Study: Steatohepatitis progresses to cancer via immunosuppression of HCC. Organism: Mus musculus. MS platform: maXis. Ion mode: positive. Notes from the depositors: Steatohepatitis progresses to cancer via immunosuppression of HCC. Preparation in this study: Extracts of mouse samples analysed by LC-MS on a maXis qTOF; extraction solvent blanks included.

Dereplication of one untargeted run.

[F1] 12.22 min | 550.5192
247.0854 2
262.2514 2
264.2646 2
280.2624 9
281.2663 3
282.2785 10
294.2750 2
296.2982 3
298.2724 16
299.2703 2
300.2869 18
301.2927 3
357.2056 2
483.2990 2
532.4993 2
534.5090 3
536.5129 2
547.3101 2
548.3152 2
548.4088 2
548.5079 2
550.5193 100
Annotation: Ion formula C35H68NO3+; adduct and structure open. Confidence 0.93.
Peak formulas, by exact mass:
  262.2514 C18H32N+
  264.2646 C18H34N+
  280.2624 C18H34NO+
  282.2785 C18H36NO+
  294.2750 C19H36NO+
  298.2724 C18H36NO2+
  299.2703 C22H35+
  300.2869 C18H38NO2+
  532.4993 C35H66NO2+ (loss of H2O)
  550.5193 precursor

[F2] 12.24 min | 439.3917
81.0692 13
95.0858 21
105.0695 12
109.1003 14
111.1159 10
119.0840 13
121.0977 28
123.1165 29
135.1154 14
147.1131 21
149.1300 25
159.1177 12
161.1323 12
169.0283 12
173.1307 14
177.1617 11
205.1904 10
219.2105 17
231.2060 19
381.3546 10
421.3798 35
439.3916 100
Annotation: Ion formula C31H51O+; adduct and structure open. Class: Prenol lipids. Confidence 1.00.
Peak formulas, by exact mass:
  81.0692 C6H9+
  95.0858 C7H11+
  105.0695 C8H9+
  109.1003 C8H13+
  111.1159 C8H15+
  119.0840 C9H11+
  123.1165 C9H15+
  135.1154 C10H15+
  149.1300 C11H17+
  161.1323 C12H17+
  173.1307 C13H17+
  177.1617 C13H21+
  219.2105 C16H27+
  421.3798 C31H49+ (loss of H2O)
  439.3916 precursor

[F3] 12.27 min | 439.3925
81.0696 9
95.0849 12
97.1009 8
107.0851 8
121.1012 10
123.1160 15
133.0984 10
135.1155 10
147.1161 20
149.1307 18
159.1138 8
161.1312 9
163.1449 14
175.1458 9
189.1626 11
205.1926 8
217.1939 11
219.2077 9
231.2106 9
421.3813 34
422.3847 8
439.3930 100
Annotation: Ion formula C31H51O+; adduct and structure open. Class: Prenol lipids. Confidence 1.00.
Peak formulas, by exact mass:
  81.0696 C6H9+
  95.0849 C7H11+
  97.1009 C7H13+
  107.0851 C8H11+
  121.1012 C9H13+
  123.1160 C9H15+
  133.0984 C10H13+
  135.1155 C10H15+
  147.1161 C11H15+
  149.1307 C11H17+
  159.1138 C12H15+
  161.1312 C12H17+
  175.1458 C13H19+
  189.1626 C14H21+
  205.1926 C15H25+
  217.1939 C16H25+
  219.2077 C16H27+
  231.2106 C17H27+
  421.3813 C31H49+ (loss of H2O)
  439.3930 precursor

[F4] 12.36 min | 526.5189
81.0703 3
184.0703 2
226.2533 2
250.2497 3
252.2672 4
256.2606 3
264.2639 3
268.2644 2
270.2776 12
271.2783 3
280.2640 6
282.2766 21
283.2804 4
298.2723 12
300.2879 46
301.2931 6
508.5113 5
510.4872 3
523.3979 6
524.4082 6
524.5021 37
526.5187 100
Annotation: Ion formula probably C33H68NO3+. Confidence 0.51.
Peak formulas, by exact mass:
  81.0703 C6H9+
  226.2533 C15H32N+
  250.2497 C17H32N+
  252.2672 C17H34N+
  256.2606 C16H34NO+
  264.2639 C18H34N+
  270.2776 C17H36NO+
  280.2640 C18H34NO+
  282.2766 C18H36NO+
  298.2723 C18H36NO2+
  300.2879 C18H38NO2+
  510.4872 C32H64NO3+ (loss of CH4)
  526.5187 precursor

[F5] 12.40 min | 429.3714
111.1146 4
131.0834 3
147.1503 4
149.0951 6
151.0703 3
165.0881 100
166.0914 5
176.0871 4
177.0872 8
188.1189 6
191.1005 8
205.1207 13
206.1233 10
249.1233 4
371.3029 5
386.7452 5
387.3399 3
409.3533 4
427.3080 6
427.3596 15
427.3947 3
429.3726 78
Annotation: Ion formula C29H49O2+; adduct and structure open. Confidence 0.98.
Peak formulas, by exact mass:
  149.0951 C10H13O+
  165.0881 C10H13O2+
  205.1207 C13H17O2+
  429.3726 precursor

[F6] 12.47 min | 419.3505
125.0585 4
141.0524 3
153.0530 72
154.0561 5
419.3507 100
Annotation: C27H47O3+; most likely C27H46O3 as [M+H]+. No structure assigned. Confidence 0.91.
Peak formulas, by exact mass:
  125.0585 C7H9O2+
  153.0530 C8H9O3+
  419.3507 precursor
Possible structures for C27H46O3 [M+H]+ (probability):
  CCCCCCCCCCCCCCCCCCCCC1=CC(=O)C=C(OC)C1=O (in silico): 0.08
  COc1c(O)cc(O)cc1CCC(C)CCCC(C)CCCC(C)CCC=C(C)C: 0.04
  not listed: 0.88

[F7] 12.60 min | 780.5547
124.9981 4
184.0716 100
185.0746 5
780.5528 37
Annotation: phosphatidylcholine; PC 36:5; C44H78NO8P; [M+H]+.
Peak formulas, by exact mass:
  124.9981 C2H6O4P+
  184.0716 C5H15NO4P+
  780.5528 precursor

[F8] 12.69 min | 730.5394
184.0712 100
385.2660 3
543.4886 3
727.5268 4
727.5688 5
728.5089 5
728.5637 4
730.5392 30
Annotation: C40H77NO8P+; most likely C40H76NO8P as [M+H]+. No structure assigned. Class: Glycerophospholipids. Confidence 0.92.
Peak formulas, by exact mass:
  184.0712 C5H15NO4P+
  730.5392 precursor

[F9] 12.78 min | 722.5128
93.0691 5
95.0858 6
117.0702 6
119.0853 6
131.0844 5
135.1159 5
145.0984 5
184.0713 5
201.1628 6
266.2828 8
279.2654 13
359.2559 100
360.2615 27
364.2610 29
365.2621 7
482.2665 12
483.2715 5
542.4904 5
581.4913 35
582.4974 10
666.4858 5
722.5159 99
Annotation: Tentative: PE O-36:6 (C41H72NO7P, [M+H]+).
Peak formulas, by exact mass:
  93.0691 C7H9+
  95.0858 C7H11+
  117.0702 C9H9+
  119.0853 C9H11+
  131.0844 C10H11+
  135.1159 C10H15+
  145.0984 C11H13+
  184.0713 C5H15NO4P+
  201.1628 C15H21+
  266.2828 C18H36N+
  279.2654 C19H35O+
  359.2559 C23H35O3+
  581.4913 C39H65O3+

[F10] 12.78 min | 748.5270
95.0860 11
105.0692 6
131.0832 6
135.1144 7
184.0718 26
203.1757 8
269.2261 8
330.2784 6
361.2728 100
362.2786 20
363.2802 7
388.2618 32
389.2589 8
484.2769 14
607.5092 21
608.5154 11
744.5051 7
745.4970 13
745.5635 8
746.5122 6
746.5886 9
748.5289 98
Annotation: Ion formula C43H75NO7P+; adduct and structure open. Class: Glycerophospholipids. Confidence 1.00.
Peak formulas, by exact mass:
  95.0860 C7H11+
  105.0692 C8H9+
  131.0832 C10H11+
  135.1144 C10H15+
  184.0718 C5H15NO4P+
  203.1757 C15H23+
  269.2261 C20H29+
  330.2784 C22H36NO+
  361.2728 C23H37O3+
  484.2769 C25H43NO6P+
  607.5092 C41H67O3+
  748.5289 precursor

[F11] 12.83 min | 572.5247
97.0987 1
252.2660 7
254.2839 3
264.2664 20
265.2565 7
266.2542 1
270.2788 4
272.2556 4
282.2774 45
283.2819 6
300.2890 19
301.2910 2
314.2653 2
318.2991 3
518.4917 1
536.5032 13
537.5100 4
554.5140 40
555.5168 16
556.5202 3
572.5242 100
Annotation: C34H70NO5+; most likely C34H69NO5 as [M+H]+. No structure assigned. Class: Sphingolipids. Confidence 0.97.
Peak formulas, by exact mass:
  252.2660 C17H34N+
  254.2839 C17H36N+
  264.2664 C18H34N+
  270.2788 C17H36NO+
  272.2556 C16H34NO2+
  282.2774 C18H36NO+
  300.2890 C18H38NO2+
  314.2653 C18H36NO3+
  318.2991 C18H40NO3+
  536.5032 C34H66NO3+ (loss of 2 H2O)
  554.5140 C34H68NO4+ (loss of H2O)
  572.5242 precursor

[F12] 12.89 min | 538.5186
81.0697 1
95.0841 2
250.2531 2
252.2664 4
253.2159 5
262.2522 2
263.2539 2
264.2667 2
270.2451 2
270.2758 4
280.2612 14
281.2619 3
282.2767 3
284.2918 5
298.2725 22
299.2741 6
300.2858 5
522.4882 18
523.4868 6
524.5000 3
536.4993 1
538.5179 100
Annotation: Ion formula probably C34H68NO3+. Confidence 0.71.
Peak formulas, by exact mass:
  81.0697 C6H9+
  95.0841 C7H11+
  250.2531 C17H32N+
  252.2664 C17H34N+
  253.2159 C16H29O2+
  262.2522 C18H32N+
  264.2667 C18H34N+
  270.2758 C17H36NO+
  280.2612 C18H34NO+
  282.2767 C18H36NO+
  284.2918 C18H38NO+
  298.2725 C18H36NO2+
  300.2858 C18H38NO2+
  522.4882 C33H64NO3+ (loss of CH4)
  524.5000 C33H66NO3+ (loss of CH2)
  538.5179 precursor

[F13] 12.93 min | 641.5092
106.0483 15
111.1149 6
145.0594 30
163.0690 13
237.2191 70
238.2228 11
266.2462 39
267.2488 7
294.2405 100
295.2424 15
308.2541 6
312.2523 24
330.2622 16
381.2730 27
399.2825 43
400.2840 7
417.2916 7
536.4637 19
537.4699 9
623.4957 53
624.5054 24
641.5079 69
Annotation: Ion formula C36H69N2O7+; adduct and structure open. Class: Carboxylic acids and derivatives. Confidence 1.00.
Peak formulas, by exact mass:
  106.0483 C3H8NO3+
  111.1149 C8H15+
  145.0594 C5H9N2O3+
  163.0690 C5H11N2O4+
  237.2191 C16H29O+
  266.2462 C17H32NO+
  294.2405 C18H32NO2+
  308.2541 C19H34NO2+
  312.2523 C18H34NO3+
  330.2622 C18H36NO4+
  381.2730 C21H37N2O4+
  399.2825 C21H39N2O5+
  417.2916 C21H41N2O6+
  536.4637 C33H62NO4+
  623.4957 C36H67N2O6+ (loss of H2O)
  641.5079 precursor

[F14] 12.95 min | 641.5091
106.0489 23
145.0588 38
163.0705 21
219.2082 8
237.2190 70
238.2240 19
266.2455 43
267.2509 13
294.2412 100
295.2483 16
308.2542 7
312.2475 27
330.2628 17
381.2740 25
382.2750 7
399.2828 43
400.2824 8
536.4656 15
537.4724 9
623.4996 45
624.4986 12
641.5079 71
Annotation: Ion formula C36H69N2O7+; adduct and structure open. Class: Carboxylic acids and derivatives. Confidence 1.00.
Peak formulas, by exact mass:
  106.0489 C3H8NO3+
  145.0588 C5H9N2O3+
  163.0705 C5H11N2O4+
  219.2082 C16H27+
  237.2190 C16H29O+
  266.2455 C17H32NO+
  294.2412 C18H32NO2+
  308.2542 C19H34NO2+
  312.2475 C18H34NO3+
  330.2628 C18H36NO4+
  381.2740 C21H37N2O4+
  399.2828 C21H39N2O5+
  536.4656 C33H62NO4+
  623.4996 C36H67N2O6+ (loss of H2O)
  641.5079 precursor

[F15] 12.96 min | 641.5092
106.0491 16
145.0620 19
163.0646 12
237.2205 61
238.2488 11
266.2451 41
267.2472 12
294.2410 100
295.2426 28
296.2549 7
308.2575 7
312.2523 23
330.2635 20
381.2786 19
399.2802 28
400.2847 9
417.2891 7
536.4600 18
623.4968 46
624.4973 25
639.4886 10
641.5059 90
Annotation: Ion formula C36H69N2O7+; adduct and structure open. Class: Carboxylic acids and derivatives. Confidence 1.00.
Peak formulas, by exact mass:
  106.0491 C3H8NO3+
  145.0620 C10H9O+
  237.2205 C16H29O+
  238.2488 C16H32N+
  266.2451 C17H32NO+
  294.2410 C18H32NO2+
  296.2549 C18H34NO2+
  308.2575 C19H34NO2+
  312.2523 C18H34NO3+
  381.2786 C19H41O7+
  399.2802 C21H39N2O5+
  417.2891 C21H41N2O6+
  536.4600 C33H62NO4+
  623.4968 C36H67N2O6+ (loss of H2O)
  641.5059 precursor

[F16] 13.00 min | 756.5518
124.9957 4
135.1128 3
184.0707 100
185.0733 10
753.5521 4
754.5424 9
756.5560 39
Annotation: [M+H]+ of PC 34:3, C42H78NO8P (rule-based lipid annotation).
Peak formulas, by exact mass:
  184.0707 C5H15NO4P+
  756.5560 precursor

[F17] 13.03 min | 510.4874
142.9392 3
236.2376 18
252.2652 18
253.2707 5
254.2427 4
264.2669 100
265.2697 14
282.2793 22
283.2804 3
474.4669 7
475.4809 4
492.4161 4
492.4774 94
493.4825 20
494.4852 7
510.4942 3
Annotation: Lipid: Cer 18:1;O2/14:0 (C32H63NO3, [M+H]+).
Peak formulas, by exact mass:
  236.2376 C16H30N+
  252.2652 C17H34N+
  264.2669 C18H34N+
  282.2793 C18H36NO+
  474.4669 C32H60NO+ (loss of 2 H2O)
  492.4774 C32H62NO2+ (loss of H2O)

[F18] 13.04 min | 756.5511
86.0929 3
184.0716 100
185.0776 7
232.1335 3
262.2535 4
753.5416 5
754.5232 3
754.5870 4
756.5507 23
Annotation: Lipid: PC 34:3 (C42H78NO8P, [M+H]+).
Peak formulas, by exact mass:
  184.0716 C5H15NO4P+
  262.2535 C18H32N+
  756.5507 precursor

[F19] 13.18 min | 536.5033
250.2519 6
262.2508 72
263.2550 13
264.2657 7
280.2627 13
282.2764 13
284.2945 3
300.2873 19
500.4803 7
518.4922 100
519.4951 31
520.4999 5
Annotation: Ion formula C34H66NO3+; adduct and structure open. Confidence 1.00.
Peak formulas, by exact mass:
  250.2519 C17H32N+
  262.2508 C18H32N+
  264.2657 C18H34N+
  280.2627 C18H34NO+
  282.2764 C18H36NO+
  300.2873 C18H38NO2+
  500.4803 C34H62NO+ (loss of 2 H2O)
  518.4922 C34H64NO2+ (loss of H2O)

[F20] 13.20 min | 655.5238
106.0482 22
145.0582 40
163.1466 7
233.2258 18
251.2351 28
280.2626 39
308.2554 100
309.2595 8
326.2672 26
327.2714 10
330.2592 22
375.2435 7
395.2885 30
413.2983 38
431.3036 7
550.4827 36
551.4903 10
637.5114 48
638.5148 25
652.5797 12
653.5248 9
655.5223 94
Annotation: C37H71N2O7+; most likely C37H70N2O7 as [M+H]+. No structure assigned. Class: Carboxylic acids and derivatives. Confidence 0.96.
Peak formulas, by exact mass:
  106.0482 C3H8NO3+
  145.0582 C5H9N2O3+
  163.1466 C12H19+
  233.2258 C17H29+
  251.2351 C17H31O+
  280.2626 C18H34NO+
  308.2554 C19H34NO2+
  326.2672 C19H36NO3+
  330.2592 C18H36NO4+
  375.2435 C18H35N2O6+
  395.2885 C22H39N2O4+
  413.2983 C22H41N2O5+
  431.3036 C22H43N2O6+
  550.4827 C34H64NO4+
  637.5114 C37H69N2O6+ (loss of H2O)
  655.5223 precursor
Possible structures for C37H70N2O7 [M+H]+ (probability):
  CC(C)CCCCCCCCCCCC(=O)OC(CCCCCCCCCCCC(C)C)CC(=O)NCC(=O)NC(CO)C(=O)O: 0.49
  NAGlySer 15:0/17:0, CCCCCCCCCCCCCCC(=O)OC(CCCCCCCC)CCCCCCCC(=O)NCC(=O)NC(CO)C(=O)O: 0.05
  not listed: 0.46

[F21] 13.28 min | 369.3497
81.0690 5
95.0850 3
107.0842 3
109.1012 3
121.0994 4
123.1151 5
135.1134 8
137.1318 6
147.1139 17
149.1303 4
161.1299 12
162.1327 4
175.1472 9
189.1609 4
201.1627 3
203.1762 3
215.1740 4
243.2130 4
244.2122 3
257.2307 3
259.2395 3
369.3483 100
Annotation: Ion formula C27H45+; adduct and structure open. Class: Steroids and steroid derivatives. Confidence 1.00.
Peak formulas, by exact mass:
  81.0690 C6H9+
  95.0850 C7H11+
  107.0842 C8H11+
  109.1012 C8H13+
  121.0994 C9H13+
  123.1151 C9H15+
  137.1318 C10H17+
  147.1139 C11H15+
  149.1303 C11H17+
  161.1299 C12H17+
  175.1472 C13H19+
  189.1609 C14H21+
  201.1627 C15H21+
  203.1762 C15H23+
  259.2395 C19H31+
  369.3483 precursor

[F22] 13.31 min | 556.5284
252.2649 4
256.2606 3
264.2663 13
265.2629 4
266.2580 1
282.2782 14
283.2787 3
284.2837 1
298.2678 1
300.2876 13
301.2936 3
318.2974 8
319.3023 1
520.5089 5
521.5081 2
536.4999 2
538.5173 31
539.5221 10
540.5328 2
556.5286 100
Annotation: Ion formula C34H70NO4+; adduct and structure open. Class: Sphingolipids. Confidence 1.00.
Peak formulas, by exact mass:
  252.2649 C17H34N+
  256.2606 C16H34NO+
  264.2663 C18H34N+
  282.2782 C18H36NO+
  300.2876 C18H38NO2+
  318.2974 C18H40NO3+
  520.5089 C34H66NO2+ (loss of 2 H2O)
  538.5173 C34H68NO3+ (loss of H2O)
  556.5286 precursor

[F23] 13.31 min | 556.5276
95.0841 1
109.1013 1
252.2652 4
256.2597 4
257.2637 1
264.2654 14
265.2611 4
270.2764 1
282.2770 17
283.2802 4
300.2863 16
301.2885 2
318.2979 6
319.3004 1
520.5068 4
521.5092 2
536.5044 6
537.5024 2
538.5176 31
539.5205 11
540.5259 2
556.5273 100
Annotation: Ion formula C34H70NO4+; adduct and structure open. Class: Sphingolipids. Confidence 1.00.
Peak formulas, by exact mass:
  95.0841 C7H11+
  252.2652 C17H34N+
  256.2597 C16H34NO+
  264.2654 C18H34N+
  270.2764 C17H36NO+
  282.2770 C18H36NO+
  300.2863 C18H38NO2+
  318.2979 C18H40NO3+
  520.5068 C34H66NO2+ (loss of 2 H2O)
  538.5176 C34H68NO3+ (loss of H2O)
  556.5273 precursor

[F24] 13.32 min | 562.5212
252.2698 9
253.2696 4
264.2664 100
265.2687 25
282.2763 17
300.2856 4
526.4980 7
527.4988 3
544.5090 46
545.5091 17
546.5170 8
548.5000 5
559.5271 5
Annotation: C36H68NO3+; most likely C36H67NO3 as [M+H]+. No structure assigned. Class: Sphingolipids. Confidence 0.97.
Peak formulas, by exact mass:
  264.2664 C18H34N+
  282.2763 C18H36NO+
  526.4980 C36H64NO+ (loss of 2 H2O)
  544.5090 C36H66NO2+ (loss of H2O)
  548.5000 C35H66NO3+ (loss of CH2)

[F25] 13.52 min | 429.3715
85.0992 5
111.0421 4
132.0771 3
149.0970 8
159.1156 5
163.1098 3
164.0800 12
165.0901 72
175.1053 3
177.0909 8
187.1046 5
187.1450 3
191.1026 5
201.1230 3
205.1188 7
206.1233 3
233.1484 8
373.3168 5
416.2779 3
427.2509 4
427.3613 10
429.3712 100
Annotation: Ion formula C29H49O2+; adduct and structure open. Confidence 0.97.
Peak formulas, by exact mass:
  85.0992 C6H13+
  111.0421 C6H7O2+
  159.1156 C12H15+
  163.1098 C11H15O+
  165.0901 C10H13O2+
  177.0909 C11H13O2+
  187.1450 C14H19+
  205.1188 C13H17O2+
  429.3712 precursor
